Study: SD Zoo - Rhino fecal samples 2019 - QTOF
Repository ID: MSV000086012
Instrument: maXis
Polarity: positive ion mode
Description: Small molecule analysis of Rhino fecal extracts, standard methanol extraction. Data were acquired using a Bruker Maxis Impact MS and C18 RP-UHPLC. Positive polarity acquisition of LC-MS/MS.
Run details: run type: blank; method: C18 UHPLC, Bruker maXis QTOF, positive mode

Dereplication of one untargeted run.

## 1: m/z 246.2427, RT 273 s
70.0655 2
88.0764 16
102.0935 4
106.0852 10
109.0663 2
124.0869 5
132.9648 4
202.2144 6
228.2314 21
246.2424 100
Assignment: Composition C14H32NO2+; not identified further. Estimated probability 1.00.
Fragment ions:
- 228.2314 C14H30NO+ loss of H2O
- 246.2424 precursor

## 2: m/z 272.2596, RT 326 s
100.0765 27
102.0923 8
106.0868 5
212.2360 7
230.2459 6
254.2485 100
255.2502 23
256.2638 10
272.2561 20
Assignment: Likely formula C16H33NO2 ([M+H]+, ion C16H34NO2+). Estimated probability 0.79.
Fragment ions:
- 100.0765 C5H10NO+
- 102.0923 C5H12NO+
- 106.0868 C4H12NO2+
- 212.2360 C14H30N+ loss of C2H4O2
- 254.2485 C16H32NO+ loss of H2O
- 272.2561 precursor
Chance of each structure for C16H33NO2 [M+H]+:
- CCCCCCCCCCCCN1CCOC(O)C1 (in silico) 0.11
- something else 0.89

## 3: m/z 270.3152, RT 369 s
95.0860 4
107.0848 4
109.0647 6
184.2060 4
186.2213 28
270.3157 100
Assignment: Composition C18H40N+; not identified further. Class: Organonitrogen compounds. Estimated probability 0.99.
Fragment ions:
- 184.2060 C12H26N+ loss of C6H14
- 186.2213 C12H28N+ loss of C6H12
- 270.3157 precursor

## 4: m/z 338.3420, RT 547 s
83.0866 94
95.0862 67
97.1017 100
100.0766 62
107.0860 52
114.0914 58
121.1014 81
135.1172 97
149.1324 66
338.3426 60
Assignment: Composition C22H44NO+; not identified further. Class: Fatty Acyls. Estimated probability 1.00.
Fragment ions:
- 83.0866 C6H11+
- 95.0862 C7H11+
- 97.1017 C7H13+
- 100.0766 C5H10NO+
- 107.0860 C8H11+
- 114.0914 C6H12NO+
- 121.1014 C9H13+
- 135.1172 C10H15+
- 149.1324 C11H17+
- 338.3426 precursor

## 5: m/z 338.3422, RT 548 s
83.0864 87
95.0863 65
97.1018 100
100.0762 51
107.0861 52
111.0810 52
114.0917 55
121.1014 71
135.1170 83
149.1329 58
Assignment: Composition C22H44NO+; not identified further. Class: Fatty Acyls. Estimated probability 1.00.
Fragment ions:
- 83.0864 C6H11+
- 95.0863 C7H11+
- 97.1018 C7H13+
- 100.0762 C5H10NO+
- 107.0861 C8H11+
- 111.0810 C7H11O+
- 114.0917 C6H12NO+
- 121.1014 C9H13+
- 135.1170 C10H15+
- 149.1329 C11H17+

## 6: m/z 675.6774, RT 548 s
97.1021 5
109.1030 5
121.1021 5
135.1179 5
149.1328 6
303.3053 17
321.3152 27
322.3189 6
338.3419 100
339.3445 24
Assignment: Composition C44H87N2O2+; not identified further. Class: Fatty Acyls. Estimated probability 0.99.
Fragment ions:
- 97.1021 C7H13+
- 121.1021 C9H13+
- 135.1179 C10H15+
- 149.1328 C11H17+
- 303.3053 C22H39+
- 321.3152 C22H41O+
- 338.3419 C22H44NO+

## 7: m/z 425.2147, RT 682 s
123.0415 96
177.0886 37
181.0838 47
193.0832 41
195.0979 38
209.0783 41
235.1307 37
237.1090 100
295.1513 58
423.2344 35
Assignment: Likely formula C20H34O8 ([M+Na]+, ion C20H34NaO8+). Estimated probability 0.90.

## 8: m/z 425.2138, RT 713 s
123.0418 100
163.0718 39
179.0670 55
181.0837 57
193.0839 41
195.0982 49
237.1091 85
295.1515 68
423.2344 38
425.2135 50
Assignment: Likely formula C20H34O8 ([M+Na]+, ion C20H34NaO8+). Estimated probability 0.90.
